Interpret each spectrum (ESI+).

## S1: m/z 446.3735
strong (>30%): 164.083 [C10H12O2+•] 165.091 [C10H13O2+] 428.365 [C27H46N3O+ (H2O lost)]
medium (5-30%): 166.095 205.122 [C13H17O2+] 429.370
weak (<5%): 55.023 136.089 285.923
ID: Formula only (level 4): C27H47N3O2, [M+H]+. Retention 525 s.

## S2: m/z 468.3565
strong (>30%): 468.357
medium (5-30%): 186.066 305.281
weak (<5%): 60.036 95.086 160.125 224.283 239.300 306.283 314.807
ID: No confident match or formula. Retention 527 s.

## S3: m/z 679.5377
strong (>30%): 538.521 [C34H68NO3+]
medium (5-30%): 81.070 [C6H9+] 95.085 [C7H11+] 108.880 134.938 294.278 [C19H36NO+] 312.290 [C19H38NO2+] 539.522
weak (<5%): 60.955
ID: Likely formula C36H75N2O7P ([M+H]+, ion C36H76N2O7P+). Class: Organic phosphoric acids and derivatives. Confidence 0.95. Retention 529 s.

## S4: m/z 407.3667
strong (>30%): 81.070 [C6H9+] 95.085 [C7H11+] 407.368 [C30H47+ precursor]
medium (5-30%): 69.070 [C5H9+] 83.086 [C6H11+] 93.070 [C7H9+] 105.070 [C8H9+] 107.085 [C8H11+] 109.101 [C8H13+] 121.101 [C9H13+] 135.117 [C10H15+] 137.133 [C10H17+] 147.117 [C11H15+] 159.117 [C12H15+] 161.132 [C12H17+] 163.149 [C12H19+] 173.133 [C13H17+] 175.149 [C13H19+] 189.164 [C14H21+] 213.164 [C16H21+]
ID: Composition C30H47+; not identified further. Confidence 0.97. Retention 529 s.

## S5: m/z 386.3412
strong (>30%): 60.045 [C2H6NO+] 105.070 [C8H9+] 122.096 [C8H12N+] 386.342 [C26H44NO+ precursor]
medium (5-30%): 67.054 [C5H7+] 69.070 [C5H9+] 81.070 [C6H9+] 95.085 [C7H11+] 97.101 [C7H13+] 107.085 [C8H11+] 170.822 338.377 368.389
weak (<5%): 139.995 226.017
ID: Likely formula C26H43NO ([M+H]+, ion C26H44NO+). Confidence 0.92. Retention 530 s.

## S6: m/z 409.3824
strong (>30%): 69.070 [C5H9+] 81.070 [C6H9+] 95.085 [C7H11+] 107.085 [C8H11+] 109.101 [C8H13+] 121.101 [C9H13+] 123.117 [C9H15+] 135.117 [C10H15+] 149.132 [C11H17+] 163.148 [C12H19+] 231.211 [C17H27+] 409.383 [C30H49+ precursor]
medium (5-30%): 67.055 [C5H7+] 83.086 [C6H11+] 93.070 [C7H9+] 137.133 [C10H17+] 147.117 [C11H15+] 161.133 [C12H17+] 175.148 [C13H19+] 177.163 [C13H21+] 189.164 [C14H21+] 217.195 [C16H25+]
ID: Composition C30H49+; not identified further. Confidence 1.00. Retention 530 s.

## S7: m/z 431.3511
strong (>30%): 81.070 [C6H9+] 95.086 [C7H11+] 109.101 [C8H13+] 151.075 [C9H11O2+]
medium (5-30%): 57.070 [C4H9+] 69.070 [C5H9+] 71.086 [C5H11+] 83.086 [C6H11+] 85.101 [C6H13+] 97.101 [C7H13+] 111.117 [C8H15+] 123.117 [C9H15+] 163.075 [C10H11O2+] 165.092 [C10H13O2+] 177.090 [C11H13O2+] 177.164 [C13H21+] 191.107 [C12H15O2+] 203.106 [C13H15O2+] 217.122 [C14H17O2+] 413.341 [C28H45O2+ (H2O lost)] 429.653 431.352 [C28H47O3+ precursor]
ID: Composition C28H47O3+; not identified further. Class: Prenol lipids. Confidence 1.00. Retention 531 s.

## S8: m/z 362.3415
strong (>30%): 362.342 [C24H44NO+ precursor]
medium (5-30%): 57.070 [C4H9+] 81.070 [C6H9+] 95.011 95.086 [C7H11+] 109.101 [C8H13+] 163.947 196.807 271.137 293.007
ID: Composition C24H44NO+; not identified further. Confidence 1.00. Retention 537 s.

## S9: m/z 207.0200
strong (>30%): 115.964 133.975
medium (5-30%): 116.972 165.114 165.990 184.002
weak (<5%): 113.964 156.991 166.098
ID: No annotation. Retention 544 s.

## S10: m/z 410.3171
strong (>30%): 81.070 [C6H9+] 95.085 [C7H11+] 109.101 [C8H13+] 151.075 [C9H11O2+] 191.107 [C12H15O2+] 191.179 [C14H23+]
medium (5-30%): 69.070 [C5H9+] 93.070 [C7H9+] 107.085 [C8H11+] 121.101 [C9H13+] 123.117 [C9H15+] 135.117 [C10H15+] 149.132 [C11H17+] 150.068 [C9H10O2+•] 161.133 [C12H17+] 163.148 [C12H19+] 189.091 [C12H13O2+] 192.182 206.130 [C13H18O2+•] 217.195 [C16H25+] 231.210 [C17H27+] 410.318 [C28H42O2+ precursor]
ID: Precursor ion composition C28H42O2+; no structure assigned. Retention 549 s.

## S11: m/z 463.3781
strong (>30%): 127.075 [C7H11O2+] 139.075 [C8H11O2+] 445.366 [C29H49O3+ (H2O lost)]
medium (5-30%): 57.070 [C4H9+] 69.070 [C5H9+] 71.086 [C5H11+] 81.070 [C6H9+] 83.085 [C6H11+] 85.101 [C6H13+] 97.101 [C7H13+] 109.065 [C7H9O+] 123.081 [C8H11O+] 125.059 [C7H9O2+] 177.091 [C11H13O2+] 239.281 319.299 [C22H39O+] 347.331 [C24H43O+] 417.372 [C28H49O2+ (CH2O2 lost)] 463.373 [C29H51O4+ precursor]
weak (<5%): 99.979 216.922 234.868
ID: Composition C29H51O4+; not identified further. Confidence 0.98. Retention 553 s.

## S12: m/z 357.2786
strong (>30%): 357.278 [C24H37O2+ precursor]
medium (5-30%): 62.010 63.948 71.944 79.054 [C6H7+] 95.086 [C7H11+] 105.070 [C8H9+] 107.086 [C8H11+] 109.101 [C8H13+] 119.086 [C9H11+] 135.116 [C10H15+] 147.116 [C11H15+] 149.133 [C11H17+] 161.132 [C12H17+] 201.164 [C15H21+] 207.138 [C13H19O2+] 215.179 [C16H23+]
ID: Composition C24H37O2+; not identified further. Class: Steroids and steroid derivatives. Confidence 1.00. Retention 559 s.

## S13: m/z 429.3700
strong (>30%): 165.091 [C10H13O2+]
medium (5-30%): 57.070 [C4H9+] 71.086 [C5H11+] 85.101 [C6H13+] 149.097 163.112 [C11H15O+] 177.091 [C11H13O2+] 429.373 [C29H49O2+ precursor]
weak (<5%): 95.085 [C7H11+] 109.101 164.083 191.107 205.123 219.137 275.334 336.120
ID: Composition C29H49O2+; not identified further. Confidence 0.98. Retention 580 s.
Candidates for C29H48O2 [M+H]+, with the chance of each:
0.26 Cc1c(C)c2c(c(C)c1O)CCC(C)(C=CCC(C)CCCC(C)CCCC(C)C)O2
0.74 not listed

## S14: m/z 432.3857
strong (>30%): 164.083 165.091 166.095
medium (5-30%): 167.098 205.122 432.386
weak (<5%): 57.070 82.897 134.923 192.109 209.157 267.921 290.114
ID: Unknown. Retention 605 s.

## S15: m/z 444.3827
strong (>30%): 444.383 [C29H50NO2+ precursor]
medium (5-30%): 81.070 [C6H9+] 95.085 [C7H11+] 426.374 [C29H48NO+ (H2O lost)]
weak (<5%): 52.055 97.101 [C7H13+] 145.101 [C11H13+] 166.091 185.040
ID: Composition C29H50NO2+; not identified further. Confidence 0.97. Retention 609 s.
Candidates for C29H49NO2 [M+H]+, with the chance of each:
0.05 CCC(CCC(C)C1CCC2C3CC(=NO)C4=CC(O)CCC4(C)C3CCC12C)C(C)C (in silico)
0.05 CC(CCC1(O)CCNCC1)C1CCC2C3CC=C4CC(C)(O)CCC4(C)C3CCC12C
0.04 CC(C)CCCC(C)C1CCC2C3CC4OC45CC(CC(N)=O)CCC5(C)C3CCC12C
0.86 not listed

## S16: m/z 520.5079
strong (>30%): 264.268 [C18H34N+]
medium (5-30%): 82.065 [C5H8N+] 250.254 [C17H32N+] 252.268 [C17H34N+] 278.284 [C19H36N+] 282.281 520.510 [C34H66NO2+ precursor]
weak (<5%): 97.101 199.168 271.313
ID: [M+H-H2O]+ of Cer 18:1;O2/16:0, C34H67NO3 (rule-based lipid annotation). Retention 620 s.

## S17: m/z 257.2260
strong (>30%): 147.117 [C11H15+] 257.226 [C19H29+ precursor]
medium (5-30%): 81.070 [C6H9+] 83.086 [C6H11+] 93.070 [C7H9+] 95.085 [C7H11+] 107.086 [C8H11+] 109.101 [C8H13+] 121.101 [C9H13+] 133.101 [C10H13+] 135.117 [C10H15+] 149.133 [C11H17+] 161.018 161.133 [C12H17+ (C7H12 lost)] 175.148 [C13H19+ (C6H10 lost)] 201.163 [C15H21+ (C4H8 lost)] 216.089 233.899
weak (<5%): 72.089
ID: Composition C19H29+; not identified further. Class: Steroids and steroid derivatives. Confidence 1.00. Retention 704 s.
Candidates, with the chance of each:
0.30 Androstane-3,17-diol, CC12CCC3C(CCC4CC(O)CCC43C)C1CCC2O as [M+H-2H2O]+
0.19 Androstenol, CC12C=CCC1C1CCC3CC(O)CCC3(C)C1CC2 as [M+H-H2O]+
0.07 CC12CCC3C(CCC4CCC(O)CC43C)C1CCC2O as [M+H-2H2O]+
0.04 CC12CCCC1C1CCC3CC(O)CCC3(C)C1C(O)C2 as [M+H-2H2O]+
0.40 not listed

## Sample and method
Organism or sample type: Homo sapiens
Acquired on: Q Exactive
Preparation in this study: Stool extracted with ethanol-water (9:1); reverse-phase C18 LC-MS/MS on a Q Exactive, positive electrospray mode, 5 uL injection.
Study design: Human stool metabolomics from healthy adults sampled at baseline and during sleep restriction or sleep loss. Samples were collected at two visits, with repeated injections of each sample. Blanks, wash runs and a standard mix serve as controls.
Time: visit 2
Method: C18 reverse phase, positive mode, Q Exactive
Treatment: sleep restriction/sleep loss
Material: stool
Extract: ethanol-water (9:1)
Study: ONR Primary - Stool
